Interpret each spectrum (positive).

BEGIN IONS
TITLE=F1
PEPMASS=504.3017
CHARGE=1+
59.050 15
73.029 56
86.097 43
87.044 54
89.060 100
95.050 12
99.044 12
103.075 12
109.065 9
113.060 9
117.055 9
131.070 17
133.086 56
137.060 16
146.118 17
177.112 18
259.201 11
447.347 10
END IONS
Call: The ion is C21H46NO12+. Likely class: Carboxylic acids and derivatives. Eluted at 132 s.
Fragment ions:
59.050: C3H7O+
73.029: C3H5O2+
87.044: C4H7O2+
89.060: C4H9O2+
95.050: C6H7O+
99.044: C5H7O2+
103.075: C5H11O2+
109.065: C7H9O+
113.060: C6H9O2+
117.055: C5H9O3+
131.070: C6H11O3+
137.060: C8H9O2+
177.112: C8H17O4+

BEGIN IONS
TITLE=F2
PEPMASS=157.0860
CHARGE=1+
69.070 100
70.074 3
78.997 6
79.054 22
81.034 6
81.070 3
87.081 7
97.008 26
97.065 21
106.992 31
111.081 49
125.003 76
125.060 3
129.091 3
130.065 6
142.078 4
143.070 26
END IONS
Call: The ion is C8H13O3+. Eluted at 134 s.
Fragment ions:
69.070: C5H9+ (loss of C3H4O3)
79.054: C6H7+ (loss of C2H6O3)
81.034: C5H5O+ (loss of C3H8O2)
87.081: C5H11O+ (loss of C3H2O2)
97.065: C6H9O+ (loss of C2H4O2)
111.081: C7H11O+ (loss of CH2O2)
143.070: C7H11O3+ (loss of CH2)

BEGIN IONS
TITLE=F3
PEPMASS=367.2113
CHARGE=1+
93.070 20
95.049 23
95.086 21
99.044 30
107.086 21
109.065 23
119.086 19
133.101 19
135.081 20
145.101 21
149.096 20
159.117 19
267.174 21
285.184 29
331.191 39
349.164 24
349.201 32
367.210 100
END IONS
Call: The ion is C20H31O6+. Eluted at 136 s.
Fragment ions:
93.070: C7H9+
95.049: C6H7O+
95.086: C7H11+
99.044: C5H7O2+
107.086: C8H11+
109.065: C7H9O+
119.086: C9H11+
135.081: C9H11O+
267.174: C19H23O+
285.184: C19H25O2+ (loss of CH6O4)
331.191: C20H27O4+ (loss of 2 H2O)
349.201: C20H29O5+ (loss of H2O)
367.210: C20H31O6+ precursor

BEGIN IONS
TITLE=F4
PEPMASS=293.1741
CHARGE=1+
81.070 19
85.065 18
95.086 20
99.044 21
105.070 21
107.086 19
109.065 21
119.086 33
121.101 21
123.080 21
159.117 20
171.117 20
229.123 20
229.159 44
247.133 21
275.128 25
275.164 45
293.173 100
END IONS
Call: Likely formula C17H24O4 ([M+H]+, ion C17H25O4+). Eluted at 136 s.
Fragment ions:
81.070: C6H9+
85.065: C5H9O+
95.086: C7H11+
99.044: C5H7O2+
105.070: C8H9+
107.086: C8H11+
109.065: C7H9O+
119.086: C9H11+
123.080: C8H11O+
171.117: C13H15+
229.123: C15H17O2+ (loss of C2H8O2)
229.159: C16H21O+ (loss of CH2O2 + H2O)
247.133: C15H19O3+ (loss of C2H6O)
275.164: C17H23O3+ (loss of H2O)
293.173: C17H25O4+ precursor

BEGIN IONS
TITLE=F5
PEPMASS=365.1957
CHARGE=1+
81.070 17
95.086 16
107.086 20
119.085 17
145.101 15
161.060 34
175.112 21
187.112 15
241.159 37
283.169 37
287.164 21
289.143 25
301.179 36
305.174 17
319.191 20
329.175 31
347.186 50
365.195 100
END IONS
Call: Likely formula C20H28O6 ([M+H]+, ion C20H29O6+). Eluted at 137 s.
Ranked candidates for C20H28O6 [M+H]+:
C=C1C(=O)OC(C(C)(O)CC=CC2(C)CCC(=O)O2)CC1CCC(C)=O, p=6%
CC12CCCC34COC(C)(CC(OC1=O)C23)C41CCC2(COC(O)C2)O1, p=5%
CC(=O)CC1OC2C3C(CC(=O)C(C)(O)C13)C(C)COC2(C)C=CC=O, p=4%
not listed, p=85%
Fragment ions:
81.070: C6H9+
95.086: C7H11+
107.086: C8H11+
119.085: C9H11+
161.060: C10H9O2+
175.112: C12H15O+
187.112: C13H15O+
241.159: C17H21O+
283.169: C19H23O2+ (loss of CH6O4)
287.164: C18H23O3+ (loss of C2H6O3)
289.143: C17H21O4+ (loss of C3H8O2)
301.179: C19H25O3+ (loss of CH2O2 + H2O)
305.174: C18H25O4+ (loss of C2H4O2)
319.191: C19H27O4+ (loss of CH2O2)
329.175: C20H25O4+ (loss of 2 H2O)
347.186: C20H27O5+ (loss of H2O)
365.195: C20H29O6+ precursor

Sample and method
Source given for the study: environmental samples
Acquired on: Q Exactive
Preparation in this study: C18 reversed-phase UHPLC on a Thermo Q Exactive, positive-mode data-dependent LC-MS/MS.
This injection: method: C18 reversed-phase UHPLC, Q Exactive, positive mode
Dataset: EMP 500 Metabolomics
